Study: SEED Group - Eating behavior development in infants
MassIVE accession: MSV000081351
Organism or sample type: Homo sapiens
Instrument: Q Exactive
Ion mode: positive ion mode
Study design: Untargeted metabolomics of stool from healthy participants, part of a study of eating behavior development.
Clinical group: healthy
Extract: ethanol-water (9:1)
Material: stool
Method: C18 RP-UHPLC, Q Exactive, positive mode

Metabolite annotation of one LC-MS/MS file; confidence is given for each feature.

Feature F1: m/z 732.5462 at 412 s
57.070:24[C4H9+] 71.086:23[C5H11+] 73.065:9[C4H9O+] 85.101:16[C6H13+] 87.044:11[C4H7O2+] 89.060:100[C4H9O2+] 117.091:9[C6H13O2+] 133.086:45 177.112:13[C8H17O4+]
Assignment: C36H78NO13+; most likely C36H74O13 as [M+NH4]+. No structure assigned. Likely class: Organooxygen compounds.
Possible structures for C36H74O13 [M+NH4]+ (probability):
  CCCCCCCCCCCCOCCOCCOCCOCCOCCOCCOCCOCCOCCOCCOCCOCCO (0.46)
  not listed (0.54)

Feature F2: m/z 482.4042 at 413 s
57.070:51[C4H9+] 59.050:5[C3H7O+] 69.070:6[C5H9+] 71.086:50[C5H11+] 85.101:33[C6H13+] 87.044:6[C4H7O2+] 89.060:100 99.117:5[C7H15+] 111.117:4[C8H15+] 133.086:61 177.112:17 227.201:20[C14H27O2+] 283.175:20[C12H27O7+ (loss of C13H29N)] 465.379:13[C25H53O7+ (loss of NH3)]
Assignment: C25H56NO7+; most likely C25H52O7 as [M+NH4]+. No structure assigned. Likely class: Organooxygen compounds.
Possible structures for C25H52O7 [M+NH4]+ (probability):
  CCCCCCCCCCCCCOCCOCCOCCOCCOCCOCCO (0.30)
  CC(C)CCCCCCCCCCOCCOCCOCCOCCOCCOCCO (0.11)
  not listed (0.59)

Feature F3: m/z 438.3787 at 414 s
57.070:46[C4H9+] 71.086:47[C5H11+] 85.101:35[C6H13+] 87.044:100[C4H7O2+] 89.060:79 99.117:5[C7H15+] 133.086:51 151.097:4[C6H15O4+] 177.112:9 227.201:19[C14H27O2+] 239.149:29[C10H23O6+ (loss of C13H29N)] 379.245:6 421.353:17[C23H49O6+ (loss of NH3)]
Assignment: C23H52NO6+; most likely C23H48O6 as [M+NH4]+. No structure assigned. Likely class: Organooxygen compounds.
Possible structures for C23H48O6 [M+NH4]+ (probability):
  2-[2-[2-[2-(2-tridecoxyethoxy)ethoxy]ethoxy]ethoxy]ethanol, CCCCCCCCCCCCCOCCOCCOCCOCCOCCO (0.30)
  not listed (0.70)

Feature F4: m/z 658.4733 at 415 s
57.070:30[C4H9+] 71.086:35[C5H11+] 73.029:9 73.065:11[C4H9O+] 81.070:11 85.101:22[C6H13+] 87.044:45[C4H7O2+] 89.060:100[C4H9O2+] 103.039:63[C4H7O3+] 117.091:7[C6H13O2+] 131.070:8[C6H11O3+] 133.086:43 143.107:17[C8H15O2+] 171.138:16[C10H19O2+] 172.141:8 177.112:15[C8H17O4+] 227.201:14[C14H27O2+] 447.347:7
Assignment: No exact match. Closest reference: Polidocanol, CCCCCCCCCCCCOCCOCCOCCOCCOCCOCCOCCOCCOCCO ([M+NH4]+ 600.4681), shifted by +58.0055 (+C2H2O2). Formula C32H64O12, [M+NH4]+. The link is tentative.

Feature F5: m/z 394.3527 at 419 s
57.070:47[C4H9+] 59.050:9[C3H7O+] 71.086:51[C5H11+] 85.101:32[C6H13+] 87.044:18[C4H7O2+] 89.060:100 103.039:14[C4H7O3+] 103.076:6[C5H11O2+] 107.070:8[C4H11O3+] 133.086:44 147.102:7[C7H15O3+] 151.097:7[C6H15O4+] 163.097:11[C7H15O4+] 177.112:10 195.123:50[C8H19O5+ (loss of C13H29N)] 227.201:17 363.311:9[C20H43O5+ (loss of CH5N)] 377.327:25[C21H45O5+ (loss of NH3)]
Assignment: C21H48NO5+; most likely C21H44O5 as [M+NH4]+. No structure assigned. Likely class: Organooxygen compounds.
Possible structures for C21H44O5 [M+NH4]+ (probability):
  2-[2-[2-(2-tridecoxyethoxy)ethoxy]ethoxy]ethanol, CCCCCCCCCCCCCOCCOCCOCCOCCO (0.30)
  2-[2-[2-[2-(11-methyldodecoxy)ethoxy]ethoxy]ethoxy]ethanol, CC(C)CCCCCCCCCCOCCOCCOCCOCCO (0.05)
  not listed (0.65)

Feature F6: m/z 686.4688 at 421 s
73.029:29[C3H5O2+] 89.060:12[C4H9O2+] 133.086:6 227.201:100[C14H27O2+] 228.204:7
Assignment: C33H68NO13+; most likely C33H64O13 as [M+NH4]+. No structure assigned. Likely class: Carboxylic acids and derivatives.
Possible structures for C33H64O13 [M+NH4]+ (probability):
  CCCCCCCCCCCC(=O)OCCOCCOCCOCCOCCOCCOCCOCCOCCOCC(=O)OC (0.34)
  CCCCCCCCCCCC(=O)OCCOCCOCCOCCOCCOCCOCCOCCOCCOCCC(=O)O (0.26)
  not listed (0.40)

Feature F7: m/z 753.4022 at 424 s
67.055:40[C5H7+] 79.054:42[C6H7+] 81.070:65[C6H9+] 87.044:38[C4H7O2+] 89.060:100[C4H9O2+] 91.054:31[C7H7+] 93.070:57[C7H9+] 95.086:65[C7H11+] 105.070:33[C8H9+] 107.086:42[C8H11+] 119.086:41[C9H11+] 121.101:44[C9H13+] 131.086:33[C10H11+] 133.086:56 133.101:41 145.101:32[C11H13+] 513.319:30[C31H45O6+] 753.402:36[C39H61O14+ precursor]
Assignment: Formula C39H60O14 ([M+H]+), rings plus double bonds: 10. No structure assigned.

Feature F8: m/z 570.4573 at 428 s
87.044:5[C4H7O2+] 89.060:100[C4H9O2+] 133.086:60 177.112:16[C8H17O4+] 371.228:14[C16H35O9+ (loss of C13H29N)]
Assignment: C29H64NO9+; most likely C29H60O9 as [M+NH4]+. No structure assigned. Likely class: Organooxygen compounds.
Possible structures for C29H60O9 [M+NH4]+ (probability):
  CCCCCCCCCCCC(C)OCCOCCOCCOCCOCCOCCOCCOCCO (0.26)
  CCCCCCCCCCCCCOCCOCCOCCOCCOCCOCCOCCOCCO (0.14)
  CCCCCCCCCCC(CC)OCCOCCOCCOCCOCCOCCOCCOCCO (in silico) (0.04)
  CCCCCCC(CCCCCC)OCCOCCOCCOCCOCCOCCOCCOCCO (in silico) (0.03)
  not listed (0.53)

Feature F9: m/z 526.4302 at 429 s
57.070:6[C4H9+] 59.050:4[C3H7O+] 71.086:6[C5H11+] 85.101:6[C6H13+] 89.060:100 133.086:63 177.112:15 327.201:23[C14H31O8+ (loss of C13H29N)]
Assignment: C27H60NO8+; most likely C27H56O8 as [M+NH4]+. No structure assigned. Likely class: Organooxygen compounds.
Possible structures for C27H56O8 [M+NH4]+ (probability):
  CCCCCCCCCCCCCOCCOCCOCCOCCOCCOCCOCCO (0.19)
  CCCCCCCCCCCC(C)OCCOCCOCCOCCOCCOCCOCCO (in silico) (0.10)
  not listed (0.71)

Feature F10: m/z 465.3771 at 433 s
57.070:14[C4H9+] 59.050:7[C3H7O+] 71.086:14[C5H11+] 73.065:4[C4H9O+] 85.101:12[C6H13+] 89.060:100 95.085:5[C7H11+] 133.086:52 177.112:11 227.200:51[C14H27O2+] 239.148:4[C10H23O6+] 255.231:5[C16H31O2+] 283.175:13[C12H27O7+ (loss of C13H26)]
Assignment: C25H53O7+; most likely C25H52O7 as [M+H]+. No structure assigned.
Possible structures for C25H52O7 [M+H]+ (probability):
  CCCCCCCCCCCCCOCCOCCOCCOCCOCCOCCO (0.30)
  CC(C)CCCCCCCCCCOCCOCCOCCOCCOCCOCCO (0.12)
  not listed (0.58)

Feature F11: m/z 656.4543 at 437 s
89.060:12[C4H9O2+] 103.039:12[C4H7O3+] 131.070:6[C6H11O3+] 133.086:7 227.201:20[C14H27O2+] 255.232:100[C16H31O2+] 256.235:6
Assignment: C32H66NO12+; most likely C32H62O12 as [M+NH4]+. No structure assigned.
Possible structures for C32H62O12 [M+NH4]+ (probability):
  CCCCCCCCCCCCCC(=O)OCCOCCOCCOCCOCCOCCOCCOCCOCC(=O)O (in silico) (0.22)
  not listed (0.78)

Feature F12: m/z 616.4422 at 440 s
57.070:10[C4H9+] 71.086:20[C5H11+] 73.029:40 85.101:12[C6H13+] 87.044:9[C4H7O2+] 89.060:21 115.075:100[C6H11O2+] 121.065:10[C8H9O+] 133.086:13 147.080:6[C10H11O+] 159.102:7[C8H15O3+] 165.091:7[C10H13O2+] 247.205:11[C17H27O+] 291.231:12[C19H31O2+]
Assignment: Level 3: related to the [M+NH4]+ ion of Nonoxynol-9, CCCCCCCCCc1ccc(OCCOCCOCCOCCOCCOCCOCCOCCOCCO)cc1, with -H2O (-18.0106 Da). That gives C33H62NO9+. Treat the relationship as a lead only.

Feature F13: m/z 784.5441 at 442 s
57.070:11[C4H9+] 67.054:8[C5H7+] 71.086:13[C5H11+] 73.029:12[C3H5O2+] 73.065:6[C4H9O+] 79.054:6[C6H7+] 81.070:11[C6H9+] 85.101:8[C6H13+] 87.044:27[C4H7O2+] 89.060:74[C4H9O2+] 91.054:7[C7H7+] 95.086:10[C7H11+] 107.086:6[C8H11+] 119.086:6[C9H11+] 133.086:35 177.112:11[C8H17O4+] 215.128:43[C11H19O4+] 227.200:100[C14H27O2+]
Assignment: C39H78NO14+; most likely C39H74O14 as [M+NH4]+. No structure assigned.

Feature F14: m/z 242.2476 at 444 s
57.070:11[C4H9+ (loss of C11H23NO)] 71.086:7[C5H11+ (loss of C10H21NO)] 74.060:17[C3H8NO+ (loss of C12H24)] 85.101:4[C6H13+ (loss of C9H19NO)] 88.076:1[C4H10NO+ (loss of C11H22)] 95.085:1[C7H11+ (loss of C8H21NO)] 109.101:1[C8H13+ (loss of C7H19NO)] 242.248:100[C15H32NO+ precursor]
Assignment: C15H32NO+; most likely C15H31NO as [M+H]+. No structure assigned.

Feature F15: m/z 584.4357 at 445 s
57.070:43[C4H9+] 59.050:14[C3H7O+] 69.070:5[C5H9+] 71.086:43[C5H11+] 73.029:51[C3H5O2+] 73.065:14[C4H9O+] 85.101:29[C6H13+] 87.044:11[C4H7O2+] 89.060:100[C4H9O2+] 95.085:5[C7H11+] 97.101:6[C7H13+] 117.091:12[C6H13O2+] 131.070:7[C6H11O3+] 133.086:41 177.112:14[C8H17O4+] 227.201:13[C14H27O2+] 257.247:6[C16H33O2+] 447.347:5
Assignment: C29H62NO10+; most likely C29H58O10 as [M+NH4]+. No structure assigned. Likely class: Carboxylic acids and derivatives.
Possible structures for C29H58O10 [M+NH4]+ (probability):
  CCCCCCCCCCCC1OCC(COCCOCCOCCOCCOCCOCCOCCO)O1 (0.07)
  CCCCCCCCCCCCOCCOCCOCCOCCOCCOCCOCCOCCOC=O (in silico) (0.06)
  CCCCCCCCCCOCCOCCOCCOCCOCCOCCOCCOCCC(=O)OCC (0.04)
  not listed (0.83)

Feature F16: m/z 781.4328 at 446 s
67.054:42[C5H7+] 79.054:30[C6H7+] 81.070:64[C6H9+] 87.044:43[C4H7O2+] 89.060:100[C4H9O2+] 91.054:28[C7H7+] 93.070:48[C7H9+] 95.085:57[C7H11+] 105.070:27[C8H9+] 107.085:35[C8H11+] 109.101:30[C8H13+] 119.086:33[C9H11+] 121.101:37[C9H13+] 131.086:24[C10H11+] 133.086:50 133.101:30 135.117:24[C10H15+] 781.434:33[C41H65O14+ precursor]
Assignment: Best formula C41H64O14 as [M+H]+; not identified further.

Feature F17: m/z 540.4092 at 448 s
57.070:53[C4H9+] 59.050:23[C3H7O+] 69.070:5[C5H9+] 71.086:53[C5H11+] 73.029:24[C3H5O2+] 73.065:13[C4H9O+] 85.101:44[C6H13+] 87.044:9[C4H7O2+] 89.060:100[C4H9O2+] 97.101:7[C7H13+] 99.117:7[C7H15+] 111.117:5[C8H15+] 117.091:12[C6H13O2+] 133.086:42 177.112:13[C8H17O4+] 227.201:22[C14H27O2+] 257.247:10[C16H33O2+] 447.349:4
Assignment: C27H58NO9+; most likely C27H54O9 as [M+NH4]+. No structure assigned.
Possible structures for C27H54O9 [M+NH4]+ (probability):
  CCCCCCCCCCCCOCCOCCOCCOCCOCCOCCOCCOC=O (in silico) (0.18)
  not listed (0.82)

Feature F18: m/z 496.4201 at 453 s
89.060:100 133.086:58 177.112:16 283.175:40[C12H27O7+]
Assignment: C26H58NO7+; most likely C26H54O7 as [M+NH4]+. No structure assigned. Likely class: Organooxygen compounds.
Possible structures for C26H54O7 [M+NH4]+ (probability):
  3,6,9,12,15,18-Hexaoxadotriacontan-1-ol, CCCCCCCCCCCCCCOCCOCCOCCOCCOCCOCCO (0.30)
  CCCCCCCCCCCCC(C)OCCOCCOCCOCCOCCOCCO (in silico) (0.07)
  not listed (0.63)

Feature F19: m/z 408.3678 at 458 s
57.070:4[C4H9+] 71.086:4[C5H11+] 89.060:100 107.070:9[C4H11O3+] 133.086:49 151.096:8[C6H15O4+] 177.112:9 195.123:90[C8H19O5+]
Assignment: C22H50NO5+; most likely C22H46O5 as [M+NH4]+. No structure assigned. Likely class: Organooxygen compounds.
Possible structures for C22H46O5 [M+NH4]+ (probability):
  2-[2-[2-(2-tetradecoxyethoxy)ethoxy]ethoxy]ethanol, CCCCCCCCCCCCCCOCCOCCOCCOCCO (0.61)
  not listed (0.39)

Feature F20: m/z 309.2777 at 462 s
57.070:35[C4H9+] 67.055:42[C5H7+] 69.070:86[C5H9+] 81.070:100[C6H9+] 83.086:86[C6H11+] 95.085:98[C7H11+] 97.101:71[C7H13+] 109.101:63[C8H13+] 119.086:38[C9H11+ (loss of C11H26O2)] 121.101:41[C9H13+ (loss of C11H24O2)] 123.117:39[C9H15+ (loss of C11H22O2)] 133.101:46 135.117:35[C10H15+ (loss of C10H22O2)] 147.117:34[C11H15+ (loss of C9H22O2)] 149.133:34[C11H17+ (loss of C9H20O2)] 161.133:35[C12H17+ (loss of C8H20O2)] 245.226:95[C18H29+ (loss of C2H8O2)] 263.237:83[C18H31O+ (loss of C2H6O)]
Assignment: C20H37O2+; most likely C20H36O2 as [M+H]+. No structure assigned. Likely class: Fatty Acyls.

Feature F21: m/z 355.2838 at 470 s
55.055:16[C4H7+] 57.070:12[C4H9+] 61.029:7[C2H5O2+] 67.055:50[C5H7+] 69.070:41[C5H9+] 71.086:5[C5H11+] 81.070:79[C6H9+] 83.086:51[C6H11+] 89.060:5 95.085:100[C7H11+] 97.101:46[C7H13+] 109.101:69[C8H13+] 111.117:16[C8H15+] 123.117:38[C9H15+] 137.132:20[C10H17+] 151.148:12[C11H19+] 165.164:6[C12H21+ (loss of C9H18O4)] 235.242:11[C17H31+ (loss of C4H8O4)]
Assignment: The ion is C21H39O4+.

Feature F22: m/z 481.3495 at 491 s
57.070:5[C4H9+] 71.086:4[C5H11+] 73.029:9[C3H5O2+] 85.101:3[C6H13+] 89.060:16 97.101:1[C7H13+] 133.086:8 177.112:1 199.169:1[C12H23O2+] 227.201:3[C14H27O2+] 239.149:2[C10H23O6+] 435.368:3 436.371:1 481.349:100[C26H50NaO6+ precursor]
Assignment: C26H50NaO6+; most likely C26H50O6 as [M+Na]+. No structure assigned. Likely class: Fatty Acyls. This ion alone may not settle the call.

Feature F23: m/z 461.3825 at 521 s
67.055:14[C5H7+] 81.070:21[C6H9+] 83.086:4[C6H11+] 89.060:10 95.086:37[C7H11+] 96.089:4 97.101:5[C7H13+] 109.101:17[C8H13+] 111.116:5[C8H15+] 123.117:4[C9H15+] 137.132:5[C10H17+] 263.273:10 311.293:100[C20H39O2+ (loss of C6H14O4)] 312.297:14
Assignment: C26H53O6+; most likely C26H52O6 as [M+H]+. No structure assigned.
Possible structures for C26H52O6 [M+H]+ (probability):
  2-[2-[2-(2-hydroxyethoxy)ethoxy]ethoxy]ethyl octadecanoate, CCCCCCCCCCCCCCCCCC(=O)OCCOCCOCCOCCO (0.42)
  not listed (0.58)

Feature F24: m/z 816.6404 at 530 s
57.070:21[C4H9+] 59.050:16[C3H7O+] 69.070:4[C5H9+] 71.086:23[C5H11+] 73.065:10[C4H9O+] 83.086:5[C6H11+] 85.101:17[C6H13+] 87.044:13[C4H7O2+] 89.060:100[C4H9O2+] 97.101:7[C7H13+] 111.117:4[C8H15+] 117.091:9[C6H13O2+] 131.070:11[C6H11O3+] 133.086:45 177.112:13[C8H17O4+] 447.348:4[C28H47O4+]
Assignment: C42H90NO13+; most likely C42H86O13 as [M+NH4]+. No structure assigned. Likely class: Organooxygen compounds.
Possible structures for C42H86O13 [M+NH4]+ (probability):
  CCCCCCCCCCCCCCCCCCOCCOCCOCCOCCOCCOCCOCCOCCOCCOCCOCCOCCO (0.49)
  not listed (0.51)

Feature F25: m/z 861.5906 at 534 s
67.055:4[C5H7+] 71.086:4[C5H11+] 81.070:11[C6H9+] 89.060:13[C4H9O2+] 93.070:7[C7H9+] 95.086:10[C7H11+] 107.086:4[C8H11+] 109.101:7[C8H13+] 119.086:3[C9H11+] 121.101:4[C9H13+] 131.086:3[C10H11+] 133.086:5 135.117:4[C10H15+] 171.138:7[C10H19O2+] 172.142:4 255.233:7[C16H31O2+] 256.235:3 861.592:100[C44H86NaO14+ precursor]
Assignment: C44H86NaO14+; most likely C44H86O14 as [M+Na]+. No structure assigned. This ion alone may not settle the call.

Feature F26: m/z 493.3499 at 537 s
57.070:5[C4H9+] 67.055:6[C5H7+] 81.070:10[C6H9+] 83.086:4[C6H11+] 95.085:25[C7H11+] 109.101:17[C8H13+] 123.117:8[C9H15+] 137.133:6[C10H17+] 188.088:5 255.232:9[C16H31O2+] 311.294:10[C20H39O2+ (loss of C7H11NaO4)] 320.864:4 350.021:5 357.250:4 433.328:48[C25H46NaO4+ (loss of C2H4O2)] 434.329:5 445.389:5 493.351:100[C27H50NaO6+ precursor]
Assignment: C27H50NaO6+; most likely C27H50O6 as [M+Na]+. No structure assigned.

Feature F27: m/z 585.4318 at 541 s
57.071:1[C4H9+] 59.050:4[C3H7O+] 67.054:2[C5H7+] 71.086:2[C5H11+] 81.070:2[C6H9+] 87.045:2[C4H7O2+] 89.060:2 95.086:2[C7H11+] 100.119:2 109.102:2[C8H13+] 193.896:2 227.201:35[C14H27O2+] 228.203:2 283.264:2 299.139:3 329.989:3 585.434:100[C31H62NaO8+ precursor]
Assignment: C31H62NaO8+; most likely C31H62O8 as [M+Na]+. No structure assigned.
Possible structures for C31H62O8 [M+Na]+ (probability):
  CCCCCCCCCCCC(=O)OCCOCCOCCOCCOCCOCCOCCCCCCC (0.48)
  not listed (0.52)
